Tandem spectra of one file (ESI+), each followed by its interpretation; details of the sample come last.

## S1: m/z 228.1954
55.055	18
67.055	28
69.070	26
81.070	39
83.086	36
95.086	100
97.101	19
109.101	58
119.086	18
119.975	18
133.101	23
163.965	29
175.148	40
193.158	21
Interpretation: Composition C13H26NO2+; not identified further. Confidence 1.00. Elutes at 4.6 min.
Annotated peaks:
m/z 55.055 C4H7+
m/z 67.055 C5H7+
m/z 69.070 C5H9+
m/z 81.070 C6H9+
m/z 83.086 C6H11+
m/z 95.086 C7H11+
m/z 97.101 C7H13+
m/z 109.101 C8H13+
m/z 119.086 C9H11+
m/z 133.101 C10H13+ loss of C3H13NO2
m/z 175.148 C13H19+ loss of 2 H2O + NH3
m/z 193.158 C13H21O+ loss of H2O + NH3

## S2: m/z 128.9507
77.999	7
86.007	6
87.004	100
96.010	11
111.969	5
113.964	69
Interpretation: No confident match or formula. Elutes at 4.7 min.

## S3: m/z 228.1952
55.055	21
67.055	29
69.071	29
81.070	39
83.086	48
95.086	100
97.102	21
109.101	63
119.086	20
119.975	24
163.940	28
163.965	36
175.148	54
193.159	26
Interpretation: Composition C13H26NO2+; not identified further. Confidence 1.00. Elutes at 4.8 min.
Annotated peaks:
m/z 55.055 C4H7+
m/z 67.055 C5H7+
m/z 69.071 C5H9+
m/z 81.070 C6H9+
m/z 83.086 C6H11+
m/z 95.086 C7H11+
m/z 97.102 C7H13+
m/z 109.101 C8H13+
m/z 119.086 C9H11+
m/z 175.148 C13H19+ loss of 2 H2O + NH3
m/z 193.159 C13H21O+ loss of H2O + NH3

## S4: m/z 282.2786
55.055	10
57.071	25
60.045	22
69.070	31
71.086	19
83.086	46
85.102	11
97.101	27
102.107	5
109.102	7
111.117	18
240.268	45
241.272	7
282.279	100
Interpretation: Composition C18H36NO+; not identified further. Confidence 1.00. Elutes at 5.0 min.
Annotated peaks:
m/z 55.055 C4H7+
m/z 57.071 C4H9+
m/z 60.045 C2H6NO+
m/z 69.070 C5H9+
m/z 71.086 C5H11+
m/z 83.086 C6H11+
m/z 85.102 C6H13+
m/z 97.101 C7H13+
m/z 109.102 C8H13+
m/z 111.117 C8H15+
m/z 240.268 C16H34N+ loss of C2H2O
m/z 282.279 C18H36NO+ precursor
Ranked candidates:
N-[(E)-hexadec-2-enyl]acetamide, CCCCCCCCCCCCCC=CCNC(C)=O as [M+H]+: 0.44
N-[(2S,3R)-3-hydroxyhexadecan-2-yl]acetamide, CCCCCCCCCCCCCC(O)C(C)NC(C)=O as [M+H-H2O]+: 0.08
other: 0.48

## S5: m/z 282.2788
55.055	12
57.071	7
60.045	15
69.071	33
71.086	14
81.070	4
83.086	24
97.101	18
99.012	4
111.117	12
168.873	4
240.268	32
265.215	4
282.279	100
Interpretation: Composition C18H36NO+; not identified further. Confidence 1.00. Elutes at 5.1 min.
Annotated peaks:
m/z 55.055 C4H7+
m/z 57.071 C4H9+
m/z 60.045 C2H6NO+
m/z 69.071 C5H9+
m/z 71.086 C5H11+
m/z 81.070 C6H9+
m/z 83.086 C6H11+
m/z 97.101 C7H13+
m/z 111.117 C8H15+
m/z 240.268 C16H34N+ loss of C2H2O
m/z 282.279 C18H36NO+ precursor
Ranked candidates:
N-[(E)-hexadec-2-enyl]acetamide, CCCCCCCCCCCCCC=CCNC(C)=O as [M+H]+: 0.44
N-[(2S,3R)-3-hydroxyhexadecan-2-yl]acetamide, CCCCCCCCCCCCCC(O)C(C)NC(C)=O as [M+H-H2O]+: 0.08
other: 0.48

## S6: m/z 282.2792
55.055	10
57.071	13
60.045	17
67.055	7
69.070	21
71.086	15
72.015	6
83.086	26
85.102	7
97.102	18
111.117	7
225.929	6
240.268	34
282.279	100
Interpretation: Composition C18H36NO+; not identified further. Confidence 1.00. Elutes at 5.5 min.
Annotated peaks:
m/z 55.055 C4H7+
m/z 57.071 C4H9+
m/z 60.045 C2H6NO+
m/z 67.055 C5H7+
m/z 69.070 C5H9+
m/z 71.086 C5H11+
m/z 83.086 C6H11+
m/z 85.102 C6H13+
m/z 97.102 C7H13+
m/z 111.117 C8H15+
m/z 240.268 C16H34N+ loss of C2H2O
m/z 282.279 C18H36NO+ precursor
Ranked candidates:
N-[(E)-hexadec-2-enyl]acetamide, CCCCCCCCCCCCCC=CCNC(C)=O as [M+H]+: 0.44
N-[(2S,3R)-3-hydroxyhexadecan-2-yl]acetamide, CCCCCCCCCCCCCC(O)C(C)NC(C)=O as [M+H-H2O]+: 0.08
other: 0.48

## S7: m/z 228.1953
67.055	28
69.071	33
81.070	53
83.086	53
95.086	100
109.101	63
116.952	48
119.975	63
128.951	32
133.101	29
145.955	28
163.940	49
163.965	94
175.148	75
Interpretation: Composition C13H26NO2+; not identified further. Confidence 0.99. Elutes at 5.6 min.
Annotated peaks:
m/z 67.055 C5H7+
m/z 69.071 C5H9+
m/z 81.070 C6H9+
m/z 83.086 C6H11+
m/z 95.086 C7H11+
m/z 109.101 C8H13+
m/z 133.101 C10H13+ loss of C3H13NO2
m/z 175.148 C13H19+ loss of 2 H2O + NH3

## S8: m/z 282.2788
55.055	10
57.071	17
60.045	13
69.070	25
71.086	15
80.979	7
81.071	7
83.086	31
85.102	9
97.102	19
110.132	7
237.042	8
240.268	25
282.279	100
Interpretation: Composition C18H36NO+; not identified further. Confidence 1.00. Elutes at 5.8 min.
Annotated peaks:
m/z 55.055 C4H7+
m/z 57.071 C4H9+
m/z 60.045 C2H6NO+
m/z 69.070 C5H9+
m/z 71.086 C5H11+
m/z 81.071 C6H9+
m/z 83.086 C6H11+
m/z 85.102 C6H13+
m/z 97.102 C7H13+
m/z 240.268 C16H34N+ loss of C2H2O
m/z 282.279 C18H36NO+ precursor
Ranked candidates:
N-[(E)-hexadec-2-enyl]acetamide, CCCCCCCCCCCCCC=CCNC(C)=O as [M+H]+: 0.44
N-[(2S,3R)-3-hydroxyhexadecan-2-yl]acetamide, CCCCCCCCCCCCCC(O)C(C)NC(C)=O as [M+H-H2O]+: 0.08
other: 0.48

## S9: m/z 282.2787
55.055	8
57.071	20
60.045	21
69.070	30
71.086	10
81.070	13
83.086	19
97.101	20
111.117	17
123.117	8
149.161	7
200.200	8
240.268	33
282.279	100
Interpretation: Composition C18H36NO+; not identified further. Confidence 1.00. Elutes at 6.0 min.
Annotated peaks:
m/z 55.055 C4H7+
m/z 57.071 C4H9+
m/z 60.045 C2H6NO+
m/z 69.070 C5H9+
m/z 71.086 C5H11+
m/z 81.070 C6H9+
m/z 83.086 C6H11+
m/z 97.101 C7H13+
m/z 111.117 C8H15+
m/z 123.117 C9H15+
m/z 200.200 C12H26NO+ loss of C6H10
m/z 240.268 C16H34N+ loss of C2H2O
m/z 282.279 C18H36NO+ precursor
Ranked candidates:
N-[(E)-hexadec-2-enyl]acetamide, CCCCCCCCCCCCCC=CCNC(C)=O as [M+H]+: 0.44
N-[(2S,3R)-3-hydroxyhexadecan-2-yl]acetamide, CCCCCCCCCCCCCC(O)C(C)NC(C)=O as [M+H-H2O]+: 0.08
other: 0.48

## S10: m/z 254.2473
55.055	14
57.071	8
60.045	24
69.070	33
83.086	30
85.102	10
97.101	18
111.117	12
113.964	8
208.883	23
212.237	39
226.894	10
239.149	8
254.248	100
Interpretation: Composition C16H32NO+; not identified further. Confidence 1.00. Elutes at 6.1 min.
Annotated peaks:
m/z 55.055 C4H7+
m/z 57.071 C4H9+
m/z 60.045 C2H6NO+
m/z 69.070 C5H9+
m/z 83.086 C6H11+
m/z 85.102 C6H13+
m/z 97.101 C7H13+
m/z 111.117 C8H15+
m/z 212.237 C14H30N+ loss of C2H2O
m/z 254.248 C16H32NO+ precursor
Ranked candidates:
N-[(Z)-tetradec-9-enyl]acetamide, CCCCC=CCCCCCCCCNC(C)=O as [M+H]+: 0.17
N-(3-hydroxytetradecan-2-yl)acetamide, CCCCCCCCCCCC(O)C(C)NC(C)=O as [M+H-H2O]+: 0.11
other: 0.72

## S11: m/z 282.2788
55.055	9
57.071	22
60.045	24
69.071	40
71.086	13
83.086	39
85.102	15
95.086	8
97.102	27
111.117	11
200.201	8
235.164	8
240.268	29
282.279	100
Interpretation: Composition C18H36NO+; not identified further. Confidence 1.00. Elutes at 6.3 min.
Annotated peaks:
m/z 55.055 C4H7+
m/z 57.071 C4H9+
m/z 60.045 C2H6NO+
m/z 69.071 C5H9+
m/z 71.086 C5H11+
m/z 83.086 C6H11+
m/z 85.102 C6H13+
m/z 95.086 C7H11+
m/z 97.102 C7H13+
m/z 111.117 C8H15+
m/z 200.201 C12H26NO+ loss of C6H10
m/z 240.268 C16H34N+ loss of C2H2O
m/z 282.279 C18H36NO+ precursor
Ranked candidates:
N-[(E)-hexadec-2-enyl]acetamide, CCCCCCCCCCCCCC=CCNC(C)=O as [M+H]+: 0.44
N-[(2S,3R)-3-hydroxyhexadecan-2-yl]acetamide, CCCCCCCCCCCCCC(O)C(C)NC(C)=O as [M+H-H2O]+: 0.08
other: 0.48

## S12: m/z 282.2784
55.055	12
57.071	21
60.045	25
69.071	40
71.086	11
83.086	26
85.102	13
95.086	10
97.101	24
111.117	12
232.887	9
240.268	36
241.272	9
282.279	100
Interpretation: Composition C18H36NO+; not identified further. Confidence 1.00. Elutes at 6.5 min.
Annotated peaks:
m/z 55.055 C4H7+
m/z 57.071 C4H9+
m/z 60.045 C2H6NO+
m/z 69.071 C5H9+
m/z 71.086 C5H11+
m/z 83.086 C6H11+
m/z 85.102 C6H13+
m/z 95.086 C7H11+
m/z 97.101 C7H13+
m/z 111.117 C8H15+
m/z 240.268 C16H34N+ loss of C2H2O
m/z 282.279 C18H36NO+ precursor
Ranked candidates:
N-[(E)-hexadec-2-enyl]acetamide, CCCCCCCCCCCCCC=CCNC(C)=O as [M+H]+: 0.44
N-[(2S,3R)-3-hydroxyhexadecan-2-yl]acetamide, CCCCCCCCCCCCCC(O)C(C)NC(C)=O as [M+H-H2O]+: 0.08
other: 0.48

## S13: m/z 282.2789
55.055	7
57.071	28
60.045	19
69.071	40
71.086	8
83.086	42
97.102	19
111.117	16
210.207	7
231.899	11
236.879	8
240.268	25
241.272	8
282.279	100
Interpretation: Composition C18H36NO+; not identified further. Confidence 1.00. Elutes at 6.7 min.
Annotated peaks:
m/z 55.055 C4H7+
m/z 57.071 C4H9+
m/z 60.045 C2H6NO+
m/z 69.071 C5H9+
m/z 71.086 C5H11+
m/z 83.086 C6H11+
m/z 97.102 C7H13+
m/z 111.117 C8H15+
m/z 240.268 C16H34N+ loss of C2H2O
m/z 282.279 C18H36NO+ precursor
Ranked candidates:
N-[(E)-hexadec-2-enyl]acetamide, CCCCCCCCCCCCCC=CCNC(C)=O as [M+H]+: 0.44
N-[(2S,3R)-3-hydroxyhexadecan-2-yl]acetamide, CCCCCCCCCCCCCC(O)C(C)NC(C)=O as [M+H-H2O]+: 0.08
other: 0.48

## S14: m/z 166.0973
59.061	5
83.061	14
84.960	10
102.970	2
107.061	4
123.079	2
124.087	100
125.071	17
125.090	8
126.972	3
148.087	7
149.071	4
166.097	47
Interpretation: Likely formula C8H11N3O ([M+H]+, ion C8H12N3O+). Likely class: Organonitrogen compounds. Confidence 0.96. Elutes at 6.8 min.
Annotated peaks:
m/z 59.061 C2H7N2+
m/z 83.061 C4H7N2+ loss of C4H5NO
m/z 107.061 C6H7N2+ loss of C2H5NO
m/z 124.087 C6H10N3+ loss of C2H2O
m/z 125.071 C6H9N2O+ loss of C2H3N
m/z 148.087 C8H10N3+ loss of H2O
m/z 149.071 C8H9N2O+ loss of NH3
m/z 166.097 C8H12N3O+ precursor
Ranked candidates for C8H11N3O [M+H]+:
N-(4,6-dimethylpyrimidin-2-yl)acetamide, CC(=O)Nc1nc(C)cc(C)n1: 0.05
N-(2,5-dimethylpyrimidin-4-yl)acetamide, CC(=O)Nc1nc(C)ncc1C (in silico): 0.05
other: 0.90

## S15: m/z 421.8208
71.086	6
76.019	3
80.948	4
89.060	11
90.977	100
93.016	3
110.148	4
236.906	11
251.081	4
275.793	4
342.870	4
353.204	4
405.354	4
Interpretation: No annotation. Elutes at 6.9 min.

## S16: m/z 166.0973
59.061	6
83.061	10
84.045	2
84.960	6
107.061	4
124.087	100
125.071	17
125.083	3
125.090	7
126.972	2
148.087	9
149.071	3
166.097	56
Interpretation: Likely formula C8H11N3O ([M+H]+, ion C8H12N3O+). Confidence 0.88. Elutes at 6.9 min.
Annotated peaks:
m/z 59.061 C2H7N2+
m/z 83.061 C4H7N2+ loss of C4H5NO
m/z 124.087 C6H10N3+ loss of C2H2O
m/z 125.071 C6H9N2O+ loss of C2H3N
m/z 148.087 C8H10N3+ loss of H2O
m/z 166.097 C8H12N3O+ precursor
Ranked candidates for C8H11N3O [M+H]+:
N-(2,5-dimethylpyrimidin-4-yl)acetamide, CC(=O)Nc1nc(C)ncc1C (in silico): 0.09
CC(=O)Nc1cnc(C)nc1C (in silico): 0.04
CC(=O)Nc1nc(C)cnc1C (in silico): 0.04
other: 0.83

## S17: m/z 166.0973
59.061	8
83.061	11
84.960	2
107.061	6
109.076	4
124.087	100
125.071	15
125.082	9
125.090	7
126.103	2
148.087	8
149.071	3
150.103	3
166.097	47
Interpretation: Likely formula C8H11N3O ([M+H]+, ion C8H12N3O+). Confidence 0.89. Elutes at 7.1 min.
Annotated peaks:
m/z 59.061 C2H7N2+
m/z 83.061 C4H7N2+ loss of C4H5NO
m/z 107.061 C6H7N2+ loss of C2H5NO
m/z 124.087 C6H10N3+ loss of C2H2O
m/z 125.071 C6H9N2O+ loss of C2H3N
m/z 148.087 C8H10N3+ loss of H2O
m/z 166.097 C8H12N3O+ precursor
Ranked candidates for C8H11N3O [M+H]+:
N-(2,5-dimethylpyrimidin-4-yl)acetamide, CC(=O)Nc1nc(C)ncc1C (in silico): 0.09
CC(=O)Nc1cnc(C)nc1C (in silico): 0.04
CC(=O)Nc1nc(C)cnc1C (in silico): 0.04
other: 0.83

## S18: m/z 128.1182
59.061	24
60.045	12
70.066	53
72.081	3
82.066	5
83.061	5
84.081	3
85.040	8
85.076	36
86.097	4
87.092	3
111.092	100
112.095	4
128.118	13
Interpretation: Composition C6H14N3+; not identified further. Confidence 1.00. Elutes at 7.2 min.
Annotated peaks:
m/z 59.061 C2H7N2+ loss of C4H7N
m/z 70.066 C4H8N+ loss of C2H6N2
m/z 82.066 C5H8N+ loss of CH6N2
m/z 83.061 C4H7N2+ loss of C2H7N
m/z 85.076 C4H9N2+ loss of C2H5N
m/z 86.097 C5H12N+ loss of CH2N2
m/z 111.092 C6H11N2+ loss of NH3
m/z 128.118 C6H14N3+ precursor
Ranked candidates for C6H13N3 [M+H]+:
2-(2-methyl-4,5-dihydroimidazol-1-yl)ethanamine, CC1=NCCN1CCN: 0.10
other: 0.90

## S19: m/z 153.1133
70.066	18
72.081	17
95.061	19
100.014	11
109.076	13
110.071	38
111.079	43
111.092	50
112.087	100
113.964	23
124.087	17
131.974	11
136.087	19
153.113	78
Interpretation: Composition C7H13N4+; not identified further. Confidence 1.00. Elutes at 7.2 min.
Annotated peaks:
m/z 70.066 C4H8N+ loss of C3H5N3
m/z 72.081 C4H10N+ loss of C3H3N3
m/z 95.061 C5H7N2+ loss of C2H6N2
m/z 109.076 C6H9N2+ loss of CH4N2
m/z 110.071 C5H8N3+ loss of C2H5N
m/z 111.092 C6H11N2+ loss of CH2N2
m/z 112.087 C5H10N3+ loss of C2H3N
m/z 124.087 C6H10N3+ loss of CH3N
m/z 136.087 C7H10N3+ loss of NH3
m/z 153.113 C7H13N4+ precursor

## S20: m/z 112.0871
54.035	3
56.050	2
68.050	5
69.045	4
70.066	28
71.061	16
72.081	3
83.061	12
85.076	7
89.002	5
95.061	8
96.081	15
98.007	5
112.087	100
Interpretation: Composition C5H10N3+; not identified further. Confidence 1.00. Elutes at 7.2 min.
Annotated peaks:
m/z 54.035 C3H4N+ loss of C2H6N2
m/z 56.050 C3H6N+ loss of C2H4N2
m/z 68.050 C4H6N+ loss of CH4N2
m/z 69.045 C3H5N2+ loss of C2H5N
m/z 70.066 C4H8N+ loss of CH2N2
m/z 71.061 C3H7N2+ loss of C2H3N
m/z 72.081 C4H10N+ loss of CN2
m/z 83.061 C4H7N2+ loss of CH3N
m/z 85.076 C4H9N2+ loss of HCN
m/z 95.061 C5H7N2+ loss of NH3
m/z 112.087 C5H10N3+ precursor

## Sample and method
Organism or sample type: Homo sapiens
Mass spectrometer: Q Exactive
Study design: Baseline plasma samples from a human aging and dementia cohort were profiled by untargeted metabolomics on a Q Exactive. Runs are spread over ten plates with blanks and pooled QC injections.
Material: blood plasma
Data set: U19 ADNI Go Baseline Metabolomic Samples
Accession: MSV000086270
